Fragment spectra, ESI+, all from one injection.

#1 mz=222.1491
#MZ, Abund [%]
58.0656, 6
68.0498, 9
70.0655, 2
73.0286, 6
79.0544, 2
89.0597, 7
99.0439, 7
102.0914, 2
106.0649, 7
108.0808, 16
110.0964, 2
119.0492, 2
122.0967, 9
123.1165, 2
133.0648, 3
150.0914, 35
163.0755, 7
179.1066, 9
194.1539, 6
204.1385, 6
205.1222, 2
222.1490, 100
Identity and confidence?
Tentative composition C13H20NO2+. Confidence 0.59. It comes off at 100 s.
Fragment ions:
- 58.0656 C3H8N+
- 68.0498 C4H6N+
- 70.0655 C4H8N+
- 73.0286 C3H5O2+
- 79.0544 C6H7+
- 99.0439 C5H7O2+
- 102.0914 C5H12NO+
- 106.0649 C7H8N+
- 108.0808 C7H10N+
- 110.0964 C7H12N+
- 119.0492 C8H7O+
- 122.0967 C8H12N+
- 123.1165 C9H15+ (loss of C4H5NO2)
- 133.0648 C9H9O+ (loss of C4H11NO)
- 150.0914 C9H12NO+ (loss of C4H8O)
- 163.0755 C10H11O2+ (loss of C3H9N)
- 179.1066 C11H15O2+ (loss of C2H5N)
- 194.1539 C12H20NO+ (loss of CO)
- 204.1385 C13H18NO+ (loss of H2O)
- 205.1222 C13H17O2+ (loss of NH3)
- 222.1490 precursor

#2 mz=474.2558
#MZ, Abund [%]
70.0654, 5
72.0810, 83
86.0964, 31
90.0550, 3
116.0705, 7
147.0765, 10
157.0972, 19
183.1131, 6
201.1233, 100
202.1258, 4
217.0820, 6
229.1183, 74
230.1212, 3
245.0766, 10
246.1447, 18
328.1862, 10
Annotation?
Ion formula C20H36N5O8+; adduct and structure open. Likely class: Polypeptides. Confidence 0.99. It comes off at 102 s.
Fragment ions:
- 70.0654 C4H8N+
- 72.0810 C4H10N+
- 86.0964 C5H12N+
- 116.0705 C5H10NO2+
- 147.0765 C5H11N2O3+
- 157.0972 C7H13N2O2+
- 183.1131 C9H15N2O2+
- 201.1233 C9H17N2O3+
- 217.0820 C8H13N2O5+
- 229.1183 C10H17N2O4+
- 245.0766 C9H13N2O6+
- 246.1447 C10H20N3O4+
- 328.1862 C15H26N3O5+

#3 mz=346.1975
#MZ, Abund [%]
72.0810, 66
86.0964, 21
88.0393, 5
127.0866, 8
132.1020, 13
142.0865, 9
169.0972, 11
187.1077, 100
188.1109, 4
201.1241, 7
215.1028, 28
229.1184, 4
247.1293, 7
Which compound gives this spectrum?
Ion C15H28N3O6+, likely [M+H]+ of C15H27N3O6; structure open. Confidence 0.99. It comes off at 103 s.
Structure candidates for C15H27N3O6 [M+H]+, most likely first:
- Val-Asp-Ile, CCC(C)C(NC(=O)C(CC(=O)O)NC(=O)C(N)C(C)C)C(=O)O, p=9%
- Val-Asp-Leu, CC(C)CC(NC(=O)C(CC(=O)O)NC(=O)C(N)C(C)C)C(=O)O, p=7%
- other, p=84%
Fragment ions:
- 72.0810 C4H10N+
- 86.0964 C5H12N+
- 88.0393 C3H6NO2+
- 127.0866 C6H11N2O+
- 132.1020 C6H14NO2+
- 142.0865 C7H12NO2+
- 169.0972 C8H13N2O2+
- 187.1077 C8H15N2O3+
- 201.1241 C9H17N2O3+
- 215.1028 C9H15N2O4+
- 247.1293 C10H19N2O5+ (loss of C5H9NO)

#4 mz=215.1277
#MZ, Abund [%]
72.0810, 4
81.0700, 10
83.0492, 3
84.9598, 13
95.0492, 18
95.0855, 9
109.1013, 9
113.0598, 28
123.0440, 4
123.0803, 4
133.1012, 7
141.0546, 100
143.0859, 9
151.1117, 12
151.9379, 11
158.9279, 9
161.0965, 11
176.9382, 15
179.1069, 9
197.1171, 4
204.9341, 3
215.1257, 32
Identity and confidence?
Ion C11H19O4+, likely [M+H]+ of C11H18O4; structure open. Confidence 0.97. It comes off at 104 s.
Fragment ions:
- 81.0700 C6H9+
- 95.0492 C6H7O+
- 95.0855 C7H11+
- 109.1013 C8H13+
- 113.0598 C6H9O2+
- 133.1012 C10H13+ (loss of CH6O4)
- 141.0546 C7H9O3+ (loss of C4H10O)
- 143.0859 C11H11+ (loss of H8O4)
- 151.1117 C10H15O+ (loss of CH2O2 + H2O)
- 161.0965 C11H13O+ (loss of 3 H2O)
- 179.1069 C11H15O2+ (loss of 2 H2O)
- 215.1257 precursor

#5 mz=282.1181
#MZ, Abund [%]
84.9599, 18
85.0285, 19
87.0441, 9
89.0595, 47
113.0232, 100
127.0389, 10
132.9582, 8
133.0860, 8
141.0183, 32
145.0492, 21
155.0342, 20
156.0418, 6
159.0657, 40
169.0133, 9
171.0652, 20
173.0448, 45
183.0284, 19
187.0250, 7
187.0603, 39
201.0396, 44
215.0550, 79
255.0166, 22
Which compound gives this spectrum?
Ion C10H20NO8+, likely [M+NH4]+ of C10H16O8; structure open. Confidence 0.99. It comes off at 104 s.
Fragment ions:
- 85.0285 C4H5O2+
- 87.0441 C4H7O2+
- 89.0595 C4H9O2+
- 113.0232 C5H5O3+
- 127.0389 C6H7O3+
- 133.0860 C6H13O3+
- 141.0183 C6H5O4+
- 145.0492 C6H9O4+
- 155.0342 C7H7O4+
- 159.0657 C7H11O4+
- 169.0133 C7H5O5+
- 171.0652 C8H11O4+
- 173.0448 C7H9O5+
- 183.0284 C8H7O5+ (loss of C2H13NO3)
- 187.0603 C8H11O5+ (loss of C2H9NO3)
- 201.0396 C8H9O6+ (loss of C2H11NO2)
- 215.0550 C9H11O6+ (loss of CH9NO2)

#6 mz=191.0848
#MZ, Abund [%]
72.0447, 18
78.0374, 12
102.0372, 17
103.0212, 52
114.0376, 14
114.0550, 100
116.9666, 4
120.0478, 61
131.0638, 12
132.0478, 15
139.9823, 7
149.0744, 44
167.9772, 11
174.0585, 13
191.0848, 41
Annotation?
Ion formula C7H15N2O2S+; adduct and structure open. Likely class: Carboxylic acids and derivatives. Confidence 1.00. It comes off at 110 s.
Fragment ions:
- 72.0447 C3H6NO+
- 78.0374 C2H8NS+
- 102.0372 C4H8NS+ (loss of C3H7NO2)
- 103.0212 C4H7OS+ (loss of C3H8N2O)
- 114.0376 C5H8NS+ (loss of C2H7NO2)
- 114.0550 C5H8NO2+ (loss of C2H7NS)
- 120.0478 C4H10NOS+ (loss of C3H5NO)
- 131.0638 C5H11N2S+ (loss of C2H4O2)
- 132.0478 C5H10NOS+ (loss of C2H5NO)
- 149.0744 C5H13N2OS+ (loss of C2H2O)
- 174.0585 C7H12NO2S+ (loss of NH3)
- 191.0848 precursor

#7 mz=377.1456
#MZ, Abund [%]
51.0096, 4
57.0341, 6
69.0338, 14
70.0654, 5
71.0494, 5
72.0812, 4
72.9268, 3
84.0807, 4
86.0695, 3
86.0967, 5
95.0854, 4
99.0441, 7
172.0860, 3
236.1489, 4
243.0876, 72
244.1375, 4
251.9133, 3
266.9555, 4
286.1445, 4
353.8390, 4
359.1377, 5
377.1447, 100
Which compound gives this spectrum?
Level 3: C17H20N4O6 | [M+H]+ | Riboflavin or isomer | Cc1cc2nc3c(=O)[nH]c(=O)nc-3n(CC(O)C(O)C(O)CO)c2cc1C. It comes off at 110 s.
Fragment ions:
- 57.0341 C3H5O+
- 69.0338 C4H5O+
- 71.0494 C4H7O+
- 99.0441 C5H7O2+
- 172.0860 C10H10N3+
- 377.1447 precursor

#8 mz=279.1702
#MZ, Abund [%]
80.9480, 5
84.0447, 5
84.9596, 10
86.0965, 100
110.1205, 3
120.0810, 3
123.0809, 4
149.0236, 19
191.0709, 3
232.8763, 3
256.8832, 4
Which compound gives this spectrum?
Ion C15H23N2O3+, likely [M+H]+ of C15H22N2O3; structure open. Likely class: Carboxylic acids and derivatives. Confidence 0.96. It comes off at 115 s.
Structure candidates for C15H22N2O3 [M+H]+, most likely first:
- H-Ile-Phe, CCC(C)C(N)C(=O)NC(Cc1ccccc1)C(=O)O, p=17%
- H-Leu-Phe-OH, CC(C)CC(N)C(=O)NC(Cc1ccccc1)C(=O)O, p=6%
- other, p=77%
Fragment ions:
- 84.0447 C4H6NO+
- 86.0965 C5H12N+
- 149.0236 C8H5O3+

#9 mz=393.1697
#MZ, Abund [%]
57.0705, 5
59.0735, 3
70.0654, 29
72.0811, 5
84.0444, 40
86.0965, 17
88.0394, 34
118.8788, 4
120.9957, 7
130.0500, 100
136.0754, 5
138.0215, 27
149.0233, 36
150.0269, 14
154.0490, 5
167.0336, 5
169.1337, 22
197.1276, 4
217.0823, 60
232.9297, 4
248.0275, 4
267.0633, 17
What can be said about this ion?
Ion C16H29N2O7S+, likely [M+H]+ of C16H28N2O7S; structure open. Likely class: Carboxylic acids and derivatives. Confidence 0.95. It comes off at 117 s.
Fragment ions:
- 57.0705 C4H9+
- 70.0654 C4H8N+
- 72.0811 C4H10N+
- 84.0444 C4H6NO+
- 86.0965 C5H12N+
- 88.0394 C3H6NO2+
- 120.9957 C3H5O3S+
- 130.0500 C5H8NO3+
- 136.0754 C8H10NO+
- 138.0215 C3H8NO3S+
- 149.0233 C8H5O3+
- 154.0490 C7H8NO3+
- 167.0336 C8H7O4+
- 169.1337 C9H17N2O+
- 217.0823 C8H13N2O5+
- 267.0633 C8H15N2O6S+

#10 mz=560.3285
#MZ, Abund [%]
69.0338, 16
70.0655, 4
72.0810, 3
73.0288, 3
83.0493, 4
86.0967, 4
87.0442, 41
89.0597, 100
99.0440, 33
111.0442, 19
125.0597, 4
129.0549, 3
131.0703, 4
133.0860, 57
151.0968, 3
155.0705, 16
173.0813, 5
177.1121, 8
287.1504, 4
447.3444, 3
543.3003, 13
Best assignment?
Ion C24H50NO13+, likely [M+NH4]+ of C24H46O13; structure open. Confidence 0.97. It comes off at 121 s.
Fragment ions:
- 69.0338 C4H5O+
- 83.0493 C5H7O+
- 87.0442 C4H7O2+
- 89.0597 C4H9O2+
- 99.0440 C5H7O2+
- 111.0442 C6H7O2+
- 125.0597 C7H9O2+
- 131.0703 C6H11O3+
- 133.0860 C6H13O3+
- 155.0705 C8H11O3+
- 173.0813 C8H13O4+
- 177.1121 C8H17O4+
- 543.3003 C24H47O13+ (loss of NH3)

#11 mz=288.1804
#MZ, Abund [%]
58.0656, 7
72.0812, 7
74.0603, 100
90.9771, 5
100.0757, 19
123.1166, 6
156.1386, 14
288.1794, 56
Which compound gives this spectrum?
Ion C14H26NO5+, likely [M+H]+ of C14H25NO5; structure open. Confidence 0.98. It comes off at 124 s.
Structure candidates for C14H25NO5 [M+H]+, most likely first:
- COC(=O)CCC(=O)OC1CC(C)(C)N(O)C(C)(C)C1, p=16%
- CC1(C)CC(OC(=O)CCCC(=O)O)CC(C)(C)N1O (in silico), p=11%
- CC(CC(=O)O)C(=O)OC1CC(C)(C)N(O)C(C)(C)C1, p=4%
- other, p=69%
Fragment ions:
- 58.0656 C3H8N+
- 72.0812 C4H10N+
- 74.0603 C3H8NO+
- 100.0757 C5H10NO+
- 123.1166 C9H15+
- 156.1386 C9H18NO+
- 288.1794 precursor

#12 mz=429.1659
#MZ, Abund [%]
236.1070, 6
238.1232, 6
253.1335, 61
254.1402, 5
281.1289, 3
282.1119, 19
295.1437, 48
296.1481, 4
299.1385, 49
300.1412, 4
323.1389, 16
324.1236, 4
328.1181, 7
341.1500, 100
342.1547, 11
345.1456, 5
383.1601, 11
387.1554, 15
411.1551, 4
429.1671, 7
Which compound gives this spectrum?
Ion C22H25N2O7+, likely [M+H]+ of C22H24N2O7; structure open. Likely class: Carboxylic acids and derivatives. Confidence 0.94. It comes off at 125 s.
Fragment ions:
- 236.1070 C16H14NO+
- 238.1232 C16H16NO+
- 253.1335 C16H17N2O+
- 282.1119 C17H16NO3+
- 295.1437 C18H19N2O2+
- 299.1385 C17H19N2O3+
- 323.1389 C19H19N2O3+
- 328.1181 C18H18NO5+
- 341.1500 C19H21N2O4+ (loss of C3H4O3)
- 345.1456 C18H21N2O5+ (loss of C4H4O2)
- 383.1601 C21H23N2O5+ (loss of CH2O2)
- 387.1554 C20H23N2O6+ (loss of C2H2O)
- 429.1671 precursor

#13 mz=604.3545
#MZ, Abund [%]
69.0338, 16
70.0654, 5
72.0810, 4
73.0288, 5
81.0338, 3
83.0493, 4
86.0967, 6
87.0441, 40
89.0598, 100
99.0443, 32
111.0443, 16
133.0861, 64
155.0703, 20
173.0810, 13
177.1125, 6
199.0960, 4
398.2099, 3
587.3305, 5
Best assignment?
Ion C26H54NO14+, likely [M+NH4]+ of C26H50O14; structure open. Confidence 0.91. It comes off at 125 s.
Structure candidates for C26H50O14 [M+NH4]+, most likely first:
- OCCOCCOCCOCCOCCOC1COC2C(OCCOCCOCCOCCOCCO)COC12 (in silico), p=11%
- OCCOCCOCCOCCOCCOCCOC1COC2C(OCCOCCOCCOCCO)COC12 (in silico), p=4%
- other, p=85%
Fragment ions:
- 69.0338 C4H5O+
- 73.0288 C3H5O2+
- 87.0441 C4H7O2+
- 89.0598 C4H9O2+
- 99.0443 C5H7O2+
- 111.0443 C6H7O2+
- 133.0861 C6H13O3+
- 155.0703 C8H11O3+
- 173.0810 C8H13O4+
- 177.1125 C8H17O4+
- 587.3305 C26H51O14+ (loss of NH3)

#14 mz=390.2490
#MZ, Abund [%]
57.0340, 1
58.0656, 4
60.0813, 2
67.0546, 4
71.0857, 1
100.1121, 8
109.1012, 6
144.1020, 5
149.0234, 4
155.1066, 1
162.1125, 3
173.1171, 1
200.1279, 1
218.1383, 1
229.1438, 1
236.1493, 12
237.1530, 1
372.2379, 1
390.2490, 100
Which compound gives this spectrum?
Formula only (level 4): C19H35NO7, [M+H]+. It comes off at 125 s.
Fragment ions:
- 57.0340 C3H5O+
- 58.0656 C3H8N+
- 60.0813 C3H10N+
- 67.0546 C5H7+
- 71.0857 C5H11+
- 100.1121 C6H14N+
- 109.1012 C8H13+
- 144.1020 C7H14NO2+
- 149.0234 C8H5O3+
- 155.1066 C9H15O2+
- 162.1125 C7H16NO3+
- 173.1171 C9H17O3+
- 200.1279 C10H18NO3+
- 218.1383 C10H20NO4+
- 229.1438 C12H21O4+
- 236.1493 C10H22NO5+
- 372.2379 C19H34NO6+ (loss of H2O)
- 390.2490 precursor

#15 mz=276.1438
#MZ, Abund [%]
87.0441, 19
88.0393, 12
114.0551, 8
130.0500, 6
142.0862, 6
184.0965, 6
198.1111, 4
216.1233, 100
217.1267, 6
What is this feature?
Ion C12H22NO6+, likely [M+H]+ of C12H21NO6; structure open. Likely class: Carboxylic acids and derivatives. Confidence 0.98. It comes off at 130 s.
Fragment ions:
- 87.0441 C4H7O2+
- 88.0393 C3H6NO2+
- 114.0551 C5H8NO2+
- 130.0500 C5H8NO3+
- 142.0862 C7H12NO2+
- 184.0965 C9H14NO3+ (loss of C3H8O3)
- 216.1233 C10H18NO4+ (loss of C2H4O2)

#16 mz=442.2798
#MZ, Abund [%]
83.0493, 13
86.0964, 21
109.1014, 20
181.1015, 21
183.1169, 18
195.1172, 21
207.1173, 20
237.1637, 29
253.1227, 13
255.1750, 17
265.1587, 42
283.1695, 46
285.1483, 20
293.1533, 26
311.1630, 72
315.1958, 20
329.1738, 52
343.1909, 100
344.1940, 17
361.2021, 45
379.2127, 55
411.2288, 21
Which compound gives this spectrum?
Ion formula C23H40NO7+; adduct and structure open. Confidence 0.96. It comes off at 132 s.
Fragment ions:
- 83.0493 C5H7O+
- 109.1014 C8H13+
- 181.1015 C14H13+
- 183.1169 C14H15+
- 195.1172 C15H15+
- 207.1173 C16H15+
- 237.1637 C18H21+
- 311.1630 C20H23O3+
- 315.1958 C20H27O3+
- 329.1738 C20H25O4+
- 343.1909 C21H27O4+ (loss of C2H13NO3)
- 361.2021 C21H29O5+ (loss of C2H11NO2)
- 379.2127 C21H31O6+ (loss of C2H9NO)

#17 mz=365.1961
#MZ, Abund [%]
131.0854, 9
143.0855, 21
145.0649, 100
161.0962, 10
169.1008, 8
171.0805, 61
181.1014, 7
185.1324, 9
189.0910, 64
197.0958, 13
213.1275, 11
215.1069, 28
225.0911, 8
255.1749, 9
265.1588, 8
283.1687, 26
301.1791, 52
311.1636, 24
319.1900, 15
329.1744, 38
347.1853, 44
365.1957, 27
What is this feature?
Ion C20H29O6+, likely [M+H]+ of C20H28O6; structure open. Confidence 0.94. It comes off at 135 s.
Fragment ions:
- 131.0854 C10H11+
- 143.0855 C11H11+
- 145.0649 C10H9O+
- 161.0962 C11H13O+
- 169.1008 C13H13+
- 171.0805 C12H11O+
- 181.1014 C14H13+
- 185.1324 C14H17+
- 189.0910 C12H13O2+
- 197.0958 C14H13O+
- 213.1275 C15H17O+
- 215.1069 C14H15O2+
- 255.1749 C18H23O+
- 265.1588 C19H21O+
- 283.1687 C19H23O2+ (loss of CH6O4)
- 301.1791 C19H25O3+ (loss of CH2O2 + H2O)
- 311.1636 C20H23O3+ (loss of 3 H2O)
- 319.1900 C19H27O4+ (loss of CH2O2)
- 329.1744 C20H25O4+ (loss of 2 H2O)
- 347.1853 C20H27O5+ (loss of H2O)
- 365.1957 precursor

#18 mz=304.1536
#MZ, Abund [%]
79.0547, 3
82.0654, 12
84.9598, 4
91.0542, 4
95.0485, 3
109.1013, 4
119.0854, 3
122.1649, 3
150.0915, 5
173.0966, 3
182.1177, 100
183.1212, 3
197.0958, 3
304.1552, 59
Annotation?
Formula C17H21NO4, ion [M+H]+. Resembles Cocaine (COC(=O)C1C(OC(=O)c2ccccc2)CC2CCC1N2C) but not peak for peak; possibly an isomer. It comes off at 136 s.
Fragment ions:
- 82.0654 C5H8N+
- 91.0542 C7H7+
- 150.0915 C9H12NO+
- 182.1177 C10H16NO2+
- 304.1552 precursor

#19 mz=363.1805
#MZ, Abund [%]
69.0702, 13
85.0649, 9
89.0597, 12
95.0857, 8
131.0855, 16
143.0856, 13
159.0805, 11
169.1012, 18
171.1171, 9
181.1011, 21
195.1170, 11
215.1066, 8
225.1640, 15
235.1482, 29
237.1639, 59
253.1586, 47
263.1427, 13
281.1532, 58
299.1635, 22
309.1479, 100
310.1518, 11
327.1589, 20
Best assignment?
Ion C20H27O6+, likely [M+H]+ of C20H26O6; structure open. Confidence 0.94. It comes off at 136 s.
Fragment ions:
- 69.0702 C5H9+
- 85.0649 C5H9O+
- 89.0597 C4H9O2+
- 95.0857 C7H11+
- 131.0855 C10H11+
- 143.0856 C11H11+
- 159.0805 C11H11O+
- 169.1012 C13H13+
- 171.1171 C13H15+
- 181.1011 C14H13+
- 195.1170 C15H15+
- 215.1066 C14H15O2+
- 225.1640 C17H21+
- 235.1482 C18H19+
- 237.1639 C18H21+
- 253.1586 C18H21O+
- 263.1427 C19H19O+
- 281.1532 C19H21O2+ (loss of CH6O4)
- 299.1635 C19H23O3+ (loss of CH2O2 + H2O)
- 309.1479 C20H21O3+ (loss of 3 H2O)
- 327.1589 C20H23O4+ (loss of 2 H2O)

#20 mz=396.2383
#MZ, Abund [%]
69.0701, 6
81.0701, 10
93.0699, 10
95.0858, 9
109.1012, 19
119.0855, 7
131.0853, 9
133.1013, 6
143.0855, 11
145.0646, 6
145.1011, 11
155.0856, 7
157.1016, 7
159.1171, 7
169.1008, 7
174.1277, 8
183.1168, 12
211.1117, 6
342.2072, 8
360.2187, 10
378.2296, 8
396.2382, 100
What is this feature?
Ion formula C21H34NO6+; adduct and structure open. Confidence 0.92. It comes off at 137 s.
Fragment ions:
- 69.0701 C5H9+
- 81.0701 C6H9+
- 93.0699 C7H9+
- 95.0858 C7H11+
- 109.1012 C8H13+
- 119.0855 C9H11+
- 131.0853 C10H11+
- 133.1013 C10H13+
- 143.0855 C11H11+
- 145.0646 C10H9O+
- 145.1011 C11H13+
- 155.0856 C12H11+
- 157.1016 C12H13+
- 159.1171 C12H15+
- 169.1008 C13H13+
- 174.1277 C12H16N+
- 183.1168 C14H15+
- 211.1117 C15H15O+
- 342.2072 C21H28NO3+ (loss of 3 H2O)
- 360.2187 C21H30NO4+ (loss of 2 H2O)
- 378.2296 C21H32NO5+ (loss of H2O)
- 396.2382 precursor

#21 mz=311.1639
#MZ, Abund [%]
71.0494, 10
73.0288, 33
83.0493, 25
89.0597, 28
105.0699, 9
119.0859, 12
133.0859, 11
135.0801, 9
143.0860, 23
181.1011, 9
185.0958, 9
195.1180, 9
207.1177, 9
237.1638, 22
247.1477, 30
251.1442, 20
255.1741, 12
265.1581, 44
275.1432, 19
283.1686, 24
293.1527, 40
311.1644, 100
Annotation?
Ion formula C20H23O3+; adduct and structure open. Confidence 1.00. It comes off at 139 s.
Structure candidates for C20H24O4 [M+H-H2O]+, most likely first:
- Crocetin, CC(C=CC=C(C)C(=O)O)=CC=CC=C(C)C=CC=C(C)C(=O)O, p=23%
- CC(C=O)=CC=CC(=CC=CC=C(C=CC=C(C)C=O)CO)CO, p=3%
- other, p=74%
Fragment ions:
- 71.0494 C4H7O+
- 73.0288 C3H5O2+
- 83.0493 C5H7O+
- 105.0699 C8H9+
- 119.0859 C9H11+
- 135.0801 C9H11O+
- 143.0860 C11H11+
- 181.1011 C14H13+
- 185.0958 C13H13O+
- 207.1177 C16H15+
- 237.1638 C18H21+ (loss of C2H2O3)
- 247.1477 C19H19+ (loss of CH2O2 + H2O)
- 251.1442 C18H19O+ (loss of C2H4O2)
- 255.1741 C18H23O+ (loss of C2O2)
- 265.1581 C19H21O+ (loss of CH2O2)
- 275.1432 C20H19O+ (loss of 2 H2O)
- 283.1686 C19H23O2+ (loss of CO)
- 293.1527 C20H21O2+ (loss of H2O)
- 311.1644 precursor

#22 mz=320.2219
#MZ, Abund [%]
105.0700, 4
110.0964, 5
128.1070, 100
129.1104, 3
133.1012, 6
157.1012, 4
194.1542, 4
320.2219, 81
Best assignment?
Ion formula C19H30NO3+; adduct and structure open. Confidence 1.00. It comes off at 140 s.
Fragment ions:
- 105.0700 C8H9+
- 110.0964 C7H12N+
- 128.1070 C7H14NO+
- 133.1012 C10H13+
- 320.2219 precursor

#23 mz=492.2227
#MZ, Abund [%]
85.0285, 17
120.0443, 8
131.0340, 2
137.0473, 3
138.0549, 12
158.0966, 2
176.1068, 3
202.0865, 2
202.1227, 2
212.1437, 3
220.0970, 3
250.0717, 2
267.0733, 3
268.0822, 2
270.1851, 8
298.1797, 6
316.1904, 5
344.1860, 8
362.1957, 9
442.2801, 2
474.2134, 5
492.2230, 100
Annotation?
Ion formula C25H34NO9+; adduct and structure open. Confidence 0.93. It comes off at 142 s.
Fragment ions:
- 85.0285 C4H5O2+
- 120.0443 C7H6NO+
- 131.0340 C5H7O4+
- 137.0473 C7H7NO2+•
- 138.0549 C7H8NO2+
- 158.0966 C11H12N+
- 176.1068 C11H14NO+
- 202.0865 C12H12NO2+
- 202.1227 C13H16NO+
- 212.1437 C15H18N+
- 220.0970 C12H14NO3+
- 250.0717 C12H12NO5+
- 267.0733 C12H13NO6+•
- 268.0822 C12H14NO6+
- 270.1851 C18H24NO+
- 298.1797 C19H24NO2+
- 316.1904 C19H26NO3+
- 344.1860 C20H26NO4+
- 362.1957 C20H28NO5+
- 474.2134 C25H32NO8+ (loss of H2O)
- 492.2230 precursor

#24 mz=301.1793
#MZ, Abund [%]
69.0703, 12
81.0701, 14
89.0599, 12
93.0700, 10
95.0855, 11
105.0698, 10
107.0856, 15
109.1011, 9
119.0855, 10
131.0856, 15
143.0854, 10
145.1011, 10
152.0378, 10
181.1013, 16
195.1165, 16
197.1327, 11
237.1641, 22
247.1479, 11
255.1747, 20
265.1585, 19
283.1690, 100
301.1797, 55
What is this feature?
Ion formula C19H25O3+; adduct and structure open. Confidence 1.00. It comes off at 143 s.
Fragment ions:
- 69.0703 C5H9+
- 81.0701 C6H9+
- 93.0700 C7H9+
- 95.0855 C7H11+
- 105.0698 C8H9+
- 107.0856 C8H11+
- 109.1011 C8H13+
- 119.0855 C9H11+
- 131.0856 C10H11+
- 143.0854 C11H11+
- 145.1011 C11H13+
- 181.1013 C14H13+
- 195.1165 C15H15+
- 197.1327 C15H17+
- 237.1641 C18H21+ (loss of CH2O2 + H2O)
- 247.1479 C19H19+ (loss of 3 H2O)
- 255.1747 C18H23O+ (loss of CH2O2)
- 265.1585 C19H21O+ (loss of 2 H2O)
- 283.1690 C19H23O2+ (loss of H2O)
- 301.1797 precursor

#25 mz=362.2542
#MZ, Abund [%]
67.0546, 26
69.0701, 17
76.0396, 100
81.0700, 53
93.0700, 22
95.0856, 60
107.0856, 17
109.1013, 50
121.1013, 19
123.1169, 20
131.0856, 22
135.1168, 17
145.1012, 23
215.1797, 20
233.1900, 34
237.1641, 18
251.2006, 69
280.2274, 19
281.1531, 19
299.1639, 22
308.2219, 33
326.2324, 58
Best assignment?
Ion C18H36NO6+, likely [M+H]+ of C18H35NO6; structure open. Likely class: Carboxylic acids and derivatives. Confidence 0.94. It comes off at 145 s.
Structure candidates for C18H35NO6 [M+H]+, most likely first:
- O=C(O)CNC(=O)CCCCCCCC(O)C(O)CCCCCCO (in silico), p=16%
- other, p=84%
Fragment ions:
- 67.0546 C5H7+
- 69.0701 C5H9+
- 76.0396 C2H6NO2+
- 81.0700 C6H9+
- 93.0700 C7H9+
- 95.0856 C7H11+
- 107.0856 C8H11+
- 109.1013 C8H13+
- 121.1013 C9H13+
- 123.1169 C9H15+
- 131.0856 C10H11+
- 135.1168 C10H15+
- 145.1012 C11H13+
- 215.1797 C16H23+
- 233.1900 C16H25O+
- 251.2006 C16H27O2+
- 280.2274 C17H30NO2+ (loss of CH6O4)
- 308.2219 C18H30NO3+ (loss of 3 H2O)
- 326.2324 C18H32NO4+ (loss of 2 H2O)

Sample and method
Source given for the study: environmental samples
Acquired on: Q Exactive
Preparation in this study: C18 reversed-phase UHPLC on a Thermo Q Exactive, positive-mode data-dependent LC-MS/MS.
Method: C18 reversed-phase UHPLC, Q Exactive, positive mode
Data set: EMP 500 Metabolomics
Tags: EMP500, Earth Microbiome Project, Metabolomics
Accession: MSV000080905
